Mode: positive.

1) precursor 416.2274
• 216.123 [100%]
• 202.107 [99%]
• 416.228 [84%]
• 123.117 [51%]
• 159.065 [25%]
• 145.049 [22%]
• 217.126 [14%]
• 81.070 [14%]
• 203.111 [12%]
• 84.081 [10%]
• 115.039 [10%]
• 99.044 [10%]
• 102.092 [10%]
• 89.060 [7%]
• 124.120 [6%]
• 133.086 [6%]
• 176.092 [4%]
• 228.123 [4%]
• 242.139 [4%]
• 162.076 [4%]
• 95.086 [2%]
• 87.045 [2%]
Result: Ion C20H34NO8+, likely [M+H]+ of C20H33NO8; structure open. Estimated probability 0.96. Elutes at 2.2 min.
Peak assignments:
  m/z 81.070 C6H9+
  m/z 84.081 C5H10N+
  m/z 89.060 C4H9O2+
  m/z 99.044 C5H7O2+
  m/z 102.092 C5H12NO+
  m/z 115.039 C5H7O3+
  m/z 123.117 C9H15+
  m/z 133.086 C6H13O3+
  m/z 145.049 C6H9O4+
  m/z 159.065 C7H11O4+
  m/z 176.092 C7H14NO4+
  m/z 202.107 C9H16NO4+
  m/z 216.123 C10H18NO4+
  m/z 228.123 C11H18NO4+
  m/z 242.139 C12H20NO4+
  m/z 416.228 C20H34NO8+ (precursor)

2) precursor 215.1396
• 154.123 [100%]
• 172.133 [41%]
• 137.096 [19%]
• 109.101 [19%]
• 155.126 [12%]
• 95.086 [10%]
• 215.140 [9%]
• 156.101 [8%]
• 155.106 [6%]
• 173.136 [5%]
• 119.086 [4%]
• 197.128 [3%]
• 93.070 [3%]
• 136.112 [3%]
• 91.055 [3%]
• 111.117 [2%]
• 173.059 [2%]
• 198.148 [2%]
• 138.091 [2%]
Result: Ion C10H19N2O3+, likely [M+H]+ of C10H18N2O3; structure open. Estimated probability 0.95. Elutes at 2.2 min.
Peak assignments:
  m/z 95.086 C7H11+
  m/z 109.101 C8H13+
  m/z 119.086 C9H11+ (loss of CH8N2O3)
  m/z 137.096 C9H13O+ (loss of CH6N2O2)
  m/z 154.123 C9H16NO+ (loss of CH3NO2)
  m/z 155.106 C9H15O2+ (loss of CH4N2O)
  m/z 156.101 C8H14NO2+ (loss of C2H5NO)
  m/z 172.133 C9H18NO2+ (loss of HNCO)
  m/z 215.140 C10H19N2O3+ (precursor)
Possible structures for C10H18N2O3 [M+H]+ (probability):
  Dethiobiotin, CC1NC(=O)NC1CCCCCC(=O)O, p=39%
  2-[1-[(carbamoylamino)methyl]cyclohexyl]acetic acid, NC(=O)NCC1(CC(=O)O)CCCCC1, p=4%
  other, p=57%

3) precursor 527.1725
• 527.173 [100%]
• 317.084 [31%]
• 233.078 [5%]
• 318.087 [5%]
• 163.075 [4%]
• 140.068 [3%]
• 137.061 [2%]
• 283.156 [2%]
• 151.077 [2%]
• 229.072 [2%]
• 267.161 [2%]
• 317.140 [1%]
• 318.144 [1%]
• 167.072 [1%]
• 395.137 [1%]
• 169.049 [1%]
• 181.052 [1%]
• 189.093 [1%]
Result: Ion C22H32NaO13+, likely [M+Na]+ of C22H32O13; structure open. Estimated probability 0.99. Elutes at 2.2 min.
Peak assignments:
  m/z 163.075 C10H11O2+
  m/z 233.078 C11H14NaO4+
  m/z 317.084 C11H18NaO9+
  m/z 317.140 C18H21O5+
  m/z 527.173 C22H32NaO13+ (precursor)
Possible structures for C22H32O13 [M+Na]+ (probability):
  COc1cc(C=CCO)cc(OC)c1OC1OC(COC2OCC(O)(CO)C2O)C(O)C(O)C1O, p=18%
  other, p=82%

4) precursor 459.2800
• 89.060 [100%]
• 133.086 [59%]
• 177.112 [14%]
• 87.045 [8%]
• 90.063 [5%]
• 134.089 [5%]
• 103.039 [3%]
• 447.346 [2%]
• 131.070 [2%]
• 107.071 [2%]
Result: C20H42O11, [M+H]+: decaethylene glycol or an isomer (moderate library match). OCCOCCOCCOCCOCCOCCOCCOCCOCCOCCO. Elutes at 2.3 min.
Peak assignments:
  m/z 87.045 C4H7O2+
  m/z 89.060 C4H9O2+
  m/z 107.071 C4H11O3+
  m/z 131.070 C6H11O3+
  m/z 133.086 C6H13O3+
  m/z 177.112 C8H17O4+

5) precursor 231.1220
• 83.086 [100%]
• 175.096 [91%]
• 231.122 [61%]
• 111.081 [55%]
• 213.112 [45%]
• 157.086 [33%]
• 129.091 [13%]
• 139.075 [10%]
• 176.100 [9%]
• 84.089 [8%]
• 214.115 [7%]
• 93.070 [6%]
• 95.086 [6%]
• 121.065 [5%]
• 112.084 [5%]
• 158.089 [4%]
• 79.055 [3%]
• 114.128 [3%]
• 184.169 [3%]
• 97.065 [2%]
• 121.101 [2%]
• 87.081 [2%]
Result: Composition C11H19O5+; not identified further. Estimated probability 0.99. Elutes at 2.3 min.
Peak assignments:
  m/z 83.086 C6H11+
  m/z 93.070 C7H9+
  m/z 95.086 C7H11+
  m/z 111.081 C7H11O+
  m/z 121.065 C8H9O+
  m/z 129.091 C7H13O2+
  m/z 139.075 C8H11O2+ (loss of C3H8O3)
  m/z 157.086 C8H13O3+ (loss of C3H6O2)
  m/z 175.096 C8H15O4+ (loss of C3H4O)
  m/z 213.112 C11H17O4+ (loss of H2O)
  m/z 231.122 C11H19O5+ (precursor)

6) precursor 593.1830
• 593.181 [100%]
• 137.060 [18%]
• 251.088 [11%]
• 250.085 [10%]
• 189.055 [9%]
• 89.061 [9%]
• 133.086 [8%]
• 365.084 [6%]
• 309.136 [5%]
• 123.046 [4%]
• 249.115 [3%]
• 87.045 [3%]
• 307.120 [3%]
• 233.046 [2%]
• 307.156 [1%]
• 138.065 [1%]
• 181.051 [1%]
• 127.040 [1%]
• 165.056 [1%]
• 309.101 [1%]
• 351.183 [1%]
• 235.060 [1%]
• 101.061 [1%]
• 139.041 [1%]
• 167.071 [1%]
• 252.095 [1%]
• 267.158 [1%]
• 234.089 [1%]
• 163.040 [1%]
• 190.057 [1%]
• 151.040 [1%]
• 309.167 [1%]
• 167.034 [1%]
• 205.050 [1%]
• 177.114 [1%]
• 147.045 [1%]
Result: Ion C26H34NaO14+, likely [M+Na]+ of C26H34O14; structure open. Estimated probability 0.96. Elutes at 2.3 min.
Peak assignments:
  m/z 127.040 C6H7O3+
  m/z 133.086 C6H13O3+
  m/z 137.060 C8H9O2+
  m/z 147.045 C9H7O2+
  m/z 151.040 C8H7O3+
  m/z 163.040 C9H7O3+
  m/z 167.034 C8H7O4+
  m/z 167.071 C9H11O3+
  m/z 189.055 C11H9O3+
  m/z 205.050 C11H9O4+
  m/z 233.046 C12H9O5+
  m/z 235.060 C12H11O5+
  m/z 250.085 C13H14O5+•
  m/z 251.088 C11H16NaO5+
  m/z 307.156 C17H23O5+
  m/z 309.167 C15H26NaO5+
  m/z 365.084 C15H18NaO9+
  m/z 593.181 C26H34NaO14+ (precursor)
Possible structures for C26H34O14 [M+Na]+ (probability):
  COc1cc(C(=O)OCC2OC(Oc3c(OC)cc(CC(O)CO)cc3OC)C(O)C(O)C2O)cc(OC)c1O (in silico), p=12%
  other, p=88%

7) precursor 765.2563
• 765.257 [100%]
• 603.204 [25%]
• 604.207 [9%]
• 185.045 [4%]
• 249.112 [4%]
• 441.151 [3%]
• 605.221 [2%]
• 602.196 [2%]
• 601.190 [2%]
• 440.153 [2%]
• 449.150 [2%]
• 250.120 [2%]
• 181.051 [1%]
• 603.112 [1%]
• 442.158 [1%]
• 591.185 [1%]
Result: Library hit: Eleutheroside E; C34H46O18; [M+Na]+; COc1cc(C2OCC3C(c4cc(OC)c(OC5OC(CO)C(O)C(O)C5O)c(OC)c4)OCC23)cc(OC)c1OC1OC(CO)C(O)C(O)C1O. Stereochemistry is not determined. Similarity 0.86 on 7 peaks. Elutes at 2.3 min.
Peak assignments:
  m/z 185.045 C8H9O5+
  m/z 441.151 C22H26NaO8+
  m/z 601.190 C28H34NaO13+
  m/z 603.204 C28H36NaO13+
  m/z 765.257 C34H46NaO18+ (precursor)

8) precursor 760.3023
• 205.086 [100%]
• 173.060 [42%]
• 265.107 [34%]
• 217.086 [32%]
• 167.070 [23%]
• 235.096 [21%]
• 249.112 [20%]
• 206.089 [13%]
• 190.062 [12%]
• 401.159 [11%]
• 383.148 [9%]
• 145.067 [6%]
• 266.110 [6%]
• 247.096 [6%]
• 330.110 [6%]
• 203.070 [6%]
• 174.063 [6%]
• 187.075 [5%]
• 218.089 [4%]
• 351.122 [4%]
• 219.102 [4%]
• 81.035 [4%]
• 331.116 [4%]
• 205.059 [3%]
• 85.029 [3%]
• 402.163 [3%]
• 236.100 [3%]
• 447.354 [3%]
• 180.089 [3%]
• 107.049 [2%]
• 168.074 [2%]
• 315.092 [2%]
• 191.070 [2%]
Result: Eleutheroside E, C34H46O18, [M+NH4]+, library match (level 2). SMILES COc1cc(C2OCC3C(c4cc(OC)c(OC5OC(CO)C(O)C(O)C5O)c(OC)c4)OCC23)cc(OC)c1OC1OC(CO)C(O)C(O)C1O Regioisomers cannot be ruled out by MS2. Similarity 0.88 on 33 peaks. Elutes at 2.3 min.
Peak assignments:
  m/z 85.029 C4H5O2+
  m/z 107.049 C7H7O+
  m/z 167.070 C9H11O3+
  m/z 173.060 C11H9O2+
  m/z 187.075 C12H11O2+
  m/z 190.062 C11H10O3+•
  m/z 191.070 C11H11O3+
  m/z 203.070 C12H11O3+
  m/z 205.086 C12H13O3+
  m/z 217.086 C13H13O3+
  m/z 219.102 C13H15O3+
  m/z 235.096 C13H15O4+
  m/z 247.096 C14H15O4+
  m/z 265.107 C14H17O5+
  m/z 351.122 C21H19O5+
  m/z 383.148 C22H23O6+
  m/z 401.159 C22H25O7+

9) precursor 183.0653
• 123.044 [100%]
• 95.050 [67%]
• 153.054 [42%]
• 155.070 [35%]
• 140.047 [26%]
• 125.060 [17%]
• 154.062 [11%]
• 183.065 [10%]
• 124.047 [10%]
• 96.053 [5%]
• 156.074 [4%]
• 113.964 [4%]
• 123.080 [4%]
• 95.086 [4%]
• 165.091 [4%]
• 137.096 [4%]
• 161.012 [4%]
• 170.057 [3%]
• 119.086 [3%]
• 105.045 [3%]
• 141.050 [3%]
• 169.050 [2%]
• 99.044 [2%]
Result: Ion C9H11O4+, likely [M+H]+ of C9H10O4; structure open. Estimated probability 0.98. Elutes at 2.3 min.
Peak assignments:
  m/z 95.050 C6H7O+ (loss of C3H4O3)
  m/z 123.044 C7H7O2+ (loss of C2H4O2)
  m/z 125.060 C7H9O2+ (loss of C2H2O2)
  m/z 140.047 C7H8O3+•
  m/z 153.054 C8H9O3+ (loss of CH2O)
  m/z 154.062 C8H10O3+•
  m/z 155.070 C8H11O3+ (loss of CO)
  m/z 183.065 C9H11O4+ (precursor)
Possible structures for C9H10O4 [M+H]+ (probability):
  Syringaldehyde, COc1cc(C=O)cc(OC)c1O, p=29%
  5-hydroxy-2,4-dimethoxybenzaldehyde, COc1cc(OC)c(C=O)cc1O, p=3%
  4-hydroxy-2,5-dimethoxybenzaldehyde, COc1cc(C=O)c(OC)cc1O, p=3%
  other, p=65%

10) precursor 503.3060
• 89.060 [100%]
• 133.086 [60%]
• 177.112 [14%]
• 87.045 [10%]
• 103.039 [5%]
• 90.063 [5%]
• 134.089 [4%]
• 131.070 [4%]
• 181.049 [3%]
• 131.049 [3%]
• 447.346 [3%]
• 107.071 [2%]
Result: undecaethylene glycol, C22H46O12, [M+H]+, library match (level 2). SMILES OCCOCCOCCOCCOCCOCCOCCOCCOCCOCCOCCO. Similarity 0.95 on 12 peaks. Elutes at 2.3 min.
Peak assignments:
  m/z 87.045 C4H7O2+
  m/z 89.060 C4H9O2+ from *CCOCCO
  m/z 107.071 C4H11O3+ from *OCCOCCO
  m/z 131.070 C6H11O3+
  m/z 133.086 C6H13O3+ from *CCOCCOCCO
  m/z 177.112 C8H17O4+ from *CCOCCOCCOCCO

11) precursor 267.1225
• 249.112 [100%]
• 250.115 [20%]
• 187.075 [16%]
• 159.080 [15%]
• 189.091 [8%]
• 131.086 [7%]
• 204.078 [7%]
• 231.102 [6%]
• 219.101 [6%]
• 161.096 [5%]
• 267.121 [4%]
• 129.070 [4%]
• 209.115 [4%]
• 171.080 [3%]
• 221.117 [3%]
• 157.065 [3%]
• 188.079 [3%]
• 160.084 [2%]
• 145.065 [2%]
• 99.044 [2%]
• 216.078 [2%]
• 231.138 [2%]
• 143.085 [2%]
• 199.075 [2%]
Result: Ion C14H19O5+, likely [M+H]+ of C14H18O5; structure open. Estimated probability 0.95. Elutes at 2.3 min.
Peak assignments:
  m/z 131.086 C10H11+
  m/z 159.080 C11H11O+
  m/z 161.096 C11H13O+
  m/z 187.075 C12H11O2+ (loss of C2H8O3)
  m/z 189.091 C12H13O2+ (loss of C2H6O3)
  m/z 219.101 C13H15O3+ (loss of CH4O2)
  m/z 231.102 C14H15O3+ (loss of 2 H2O)
  m/z 249.112 C14H17O4+ (loss of H2O)
  m/z 267.121 C14H19O5+ (precursor)

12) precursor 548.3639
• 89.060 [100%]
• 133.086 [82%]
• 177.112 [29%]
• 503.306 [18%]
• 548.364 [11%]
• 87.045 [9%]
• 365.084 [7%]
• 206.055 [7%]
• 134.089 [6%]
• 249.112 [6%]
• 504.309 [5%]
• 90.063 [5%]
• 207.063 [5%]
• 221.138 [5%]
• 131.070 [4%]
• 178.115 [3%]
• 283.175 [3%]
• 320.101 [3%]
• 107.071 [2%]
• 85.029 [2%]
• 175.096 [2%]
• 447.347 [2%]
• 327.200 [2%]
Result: Ion C24H54NO12+, likely [M+NH4]+ of C24H50O12; structure open. Estimated probability 0.92. Elutes at 2.3 min.
Peak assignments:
  m/z 87.045 C4H7O2+
  m/z 89.060 C4H9O2+
  m/z 133.086 C6H13O3+
  m/z 177.112 C8H17O4+
  m/z 221.138 C10H21O5+
  m/z 249.112 C14H17O4+
  m/z 503.306 C22H47O12+ (loss of C2H7N)
  m/z 548.364 C24H54NO12+ (precursor)
Possible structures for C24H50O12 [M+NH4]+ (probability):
  CCOCCOCCOCCOCCOCCOCCOCCOCCOCCOCCOCCO (in silico), p=13%
  other, p=87%

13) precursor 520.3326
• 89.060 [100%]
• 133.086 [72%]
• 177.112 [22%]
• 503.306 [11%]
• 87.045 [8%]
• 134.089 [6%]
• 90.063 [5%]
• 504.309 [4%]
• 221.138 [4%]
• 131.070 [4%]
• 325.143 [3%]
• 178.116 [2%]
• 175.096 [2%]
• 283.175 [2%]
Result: C22H46O12, seen as [M+NH4]+. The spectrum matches undecaethylene glycol, OCCOCCOCCOCCOCCOCCOCCOCCOCCOCCOCCO (MSI level 2). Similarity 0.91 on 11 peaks. Elutes at 2.4 min.
Peak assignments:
  m/z 87.045 C4H7O2+
  m/z 89.060 C4H9O2+ from *CCOCCO
  m/z 131.070 C6H11O3+
  m/z 133.086 C6H13O3+ from *CCOCCOCCO
  m/z 175.096 C8H15O4+
  m/z 177.112 C8H17O4+ from *CCOCCOCCOCCO
  m/z 221.138 C10H21O5+ from *CCOCCOCCOCCOCCO
  m/z 503.306 C22H47O12+ (loss of NH3)

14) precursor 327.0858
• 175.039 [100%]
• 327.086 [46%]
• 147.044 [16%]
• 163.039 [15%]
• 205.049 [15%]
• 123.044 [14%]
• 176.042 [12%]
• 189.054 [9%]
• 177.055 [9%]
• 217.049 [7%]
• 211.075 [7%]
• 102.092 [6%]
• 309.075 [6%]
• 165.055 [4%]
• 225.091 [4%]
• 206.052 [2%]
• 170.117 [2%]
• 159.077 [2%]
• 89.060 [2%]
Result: Composition C18H15O6+; not identified further. Class: Flavonoids. Estimated probability 1.00. Elutes at 2.4 min.
Peak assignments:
  m/z 123.044 C7H7O2+
  m/z 147.044 C9H7O2+
  m/z 163.039 C9H7O3+
  m/z 165.055 C9H9O3+
  m/z 175.039 C10H7O3+
  m/z 177.055 C10H9O3+
  m/z 189.054 C11H9O3+
  m/z 205.049 C11H9O4+
  m/z 211.075 C14H11O2+
  m/z 217.049 C12H9O4+
  m/z 309.075 C18H13O5+ (loss of H2O)
  m/z 327.086 C18H15O6+ (precursor)

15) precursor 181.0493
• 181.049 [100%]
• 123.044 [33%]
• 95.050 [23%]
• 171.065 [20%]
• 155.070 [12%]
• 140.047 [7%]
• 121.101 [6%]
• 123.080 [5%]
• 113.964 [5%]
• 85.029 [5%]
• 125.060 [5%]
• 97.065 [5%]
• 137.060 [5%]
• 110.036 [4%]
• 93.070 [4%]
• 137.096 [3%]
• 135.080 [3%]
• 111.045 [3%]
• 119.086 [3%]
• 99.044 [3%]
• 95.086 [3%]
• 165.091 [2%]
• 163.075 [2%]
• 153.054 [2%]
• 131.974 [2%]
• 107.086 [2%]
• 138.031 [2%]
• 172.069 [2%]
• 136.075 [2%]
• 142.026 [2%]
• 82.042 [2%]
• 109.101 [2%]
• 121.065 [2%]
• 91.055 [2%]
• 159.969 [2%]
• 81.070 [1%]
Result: Composition C9H9O4+; not identified further. Possibly formed in the source. Estimated probability 1.00. Elutes at 2.4 min.
Peak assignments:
  m/z 81.070 C6H9+ (loss of C3O4)
  m/z 85.029 C4H5O2+ (loss of C5H4O2)
  m/z 91.055 C7H7+ (loss of C2H2O4)
  m/z 93.070 C7H9+ (loss of C2O4)
  m/z 95.050 C6H7O+ (loss of C3H2O3)
  m/z 97.065 C6H9O+ (loss of C3O3)
  m/z 99.044 C5H7O2+ (loss of C4H2O2)
  m/z 110.036 C6H6O2+•
  m/z 111.045 C6H7O2+ (loss of C3H2O2)
  m/z 123.044 C7H7O2+ (loss of C2H2O2)
  m/z 125.060 C7H9O2+ (loss of C2O2)
  m/z 137.060 C8H9O2+ (loss of CO2)
  m/z 140.047 C7H8O3+•
  m/z 153.054 C8H9O3+ (loss of CO)
  m/z 181.049 C9H9O4+ (precursor)

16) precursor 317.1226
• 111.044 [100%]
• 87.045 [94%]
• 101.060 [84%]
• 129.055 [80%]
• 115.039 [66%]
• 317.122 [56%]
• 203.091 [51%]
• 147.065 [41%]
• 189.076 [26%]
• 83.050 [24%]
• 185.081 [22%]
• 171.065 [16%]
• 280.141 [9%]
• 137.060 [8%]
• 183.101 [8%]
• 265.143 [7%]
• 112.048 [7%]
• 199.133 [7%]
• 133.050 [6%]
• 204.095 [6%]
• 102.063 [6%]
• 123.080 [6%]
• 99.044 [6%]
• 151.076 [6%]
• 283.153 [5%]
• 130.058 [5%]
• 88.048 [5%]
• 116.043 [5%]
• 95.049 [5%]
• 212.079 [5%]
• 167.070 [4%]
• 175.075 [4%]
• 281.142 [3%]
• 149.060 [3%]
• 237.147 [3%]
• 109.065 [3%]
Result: Ion formula probably C14H21O8+. Estimated probability 0.89. Elutes at 2.4 min.
Peak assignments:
  m/z 83.050 C5H7O+
  m/z 87.045 C4H7O2+
  m/z 95.049 C6H7O+
  m/z 99.044 C5H7O2+
  m/z 101.060 C5H9O2+
  m/z 111.044 C6H7O2+
  m/z 115.039 C5H7O3+
  m/z 123.080 C8H11O+
  m/z 129.055 C6H9O3+
  m/z 133.050 C5H9O4+
  m/z 137.060 C8H9O2+
  m/z 147.065 C6H11O4+
  m/z 151.076 C9H11O2+
  m/z 171.065 C8H11O4+
  m/z 183.101 C10H15O3+
  m/z 185.081 C9H13O4+
  m/z 189.076 C8H13O5+
  m/z 199.133 C11H19O3+
  m/z 203.091 C9H15O5+
  m/z 317.122 C14H21O8+ (precursor)

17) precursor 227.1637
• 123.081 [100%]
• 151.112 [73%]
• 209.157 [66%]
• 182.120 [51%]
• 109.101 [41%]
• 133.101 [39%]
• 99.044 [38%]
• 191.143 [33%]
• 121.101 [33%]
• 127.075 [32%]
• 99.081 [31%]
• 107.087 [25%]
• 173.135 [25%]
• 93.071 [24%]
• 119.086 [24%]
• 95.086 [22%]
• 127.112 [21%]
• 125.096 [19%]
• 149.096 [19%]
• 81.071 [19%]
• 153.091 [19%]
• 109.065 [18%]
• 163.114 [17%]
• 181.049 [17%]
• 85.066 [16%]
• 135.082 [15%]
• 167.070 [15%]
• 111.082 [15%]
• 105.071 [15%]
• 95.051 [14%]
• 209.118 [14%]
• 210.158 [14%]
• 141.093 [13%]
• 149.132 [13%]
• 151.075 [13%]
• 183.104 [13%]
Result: Ion C13H23O3+, likely [M+H]+ of C13H22O3; structure open. Estimated probability 0.98. Elutes at 2.4 min.
Peak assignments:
  m/z 95.086 C7H11+
  m/z 99.044 C5H7O2+
  m/z 99.081 C6H11O+
  m/z 109.065 C7H9O+
  m/z 109.101 C8H13+
  m/z 119.086 C9H11+
  m/z 121.101 C9H13+
  m/z 123.081 C8H11O+
  m/z 127.075 C7H11O2+
  m/z 127.112 C8H15O+
  m/z 133.101 C10H13+ (loss of C3H10O3)
  m/z 149.096 C10H13O+ (loss of C3H10O2)
  m/z 149.132 C11H17+ (loss of C2H6O3)
  m/z 151.112 C10H15O+ (loss of C3H8O2)
  m/z 153.091 C9H13O2+ (loss of C4H10O)
  m/z 191.143 C13H19O+ (loss of 2 H2O)

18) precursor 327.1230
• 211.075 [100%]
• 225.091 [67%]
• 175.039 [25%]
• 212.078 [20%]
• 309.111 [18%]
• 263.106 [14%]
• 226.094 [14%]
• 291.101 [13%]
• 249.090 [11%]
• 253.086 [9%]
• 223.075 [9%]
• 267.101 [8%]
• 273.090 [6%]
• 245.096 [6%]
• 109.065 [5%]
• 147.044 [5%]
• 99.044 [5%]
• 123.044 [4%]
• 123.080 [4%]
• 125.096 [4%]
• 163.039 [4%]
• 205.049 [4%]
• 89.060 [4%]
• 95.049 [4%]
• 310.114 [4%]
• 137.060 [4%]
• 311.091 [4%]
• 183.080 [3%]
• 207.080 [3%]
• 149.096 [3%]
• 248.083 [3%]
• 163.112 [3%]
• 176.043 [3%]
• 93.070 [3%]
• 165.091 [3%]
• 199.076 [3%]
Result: Composition C19H19O5+; not identified further. Estimated probability 0.99. Elutes at 2.4 min.
Peak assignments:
  m/z 99.044 C5H7O2+
  m/z 109.065 C7H9O+
  m/z 123.044 C7H7O2+
  m/z 123.080 C8H11O+
  m/z 147.044 C9H7O2+
  m/z 163.039 C9H7O3+
  m/z 175.039 C10H7O3+
  m/z 205.049 C11H9O4+
  m/z 211.075 C14H11O2+
  m/z 223.075 C15H11O2+
  m/z 225.091 C15H13O2+
  m/z 245.096 C18H13O+ (loss of CH6O4)
  m/z 249.090 C17H13O2+ (loss of C2H6O3)
  m/z 253.086 C16H13O3+ (loss of C3H6O2)
  m/z 263.106 C18H15O2+ (loss of CH2O2 + H2O)
  m/z 267.101 C17H15O3+ (loss of C2H4O2)
  m/z 273.090 C19H13O2+ (loss of 3 H2O)
  m/z 291.101 C19H15O3+ (loss of 2 H2O)
  m/z 309.111 C19H17O4+ (loss of H2O)

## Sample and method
Listed for the study as a whole: Homo sapiens, environmental samples
Instrument: Orbitrap (Q-Exactive)
Preparation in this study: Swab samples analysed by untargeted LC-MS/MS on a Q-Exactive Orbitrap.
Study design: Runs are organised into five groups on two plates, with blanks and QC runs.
Material: swab
Accession: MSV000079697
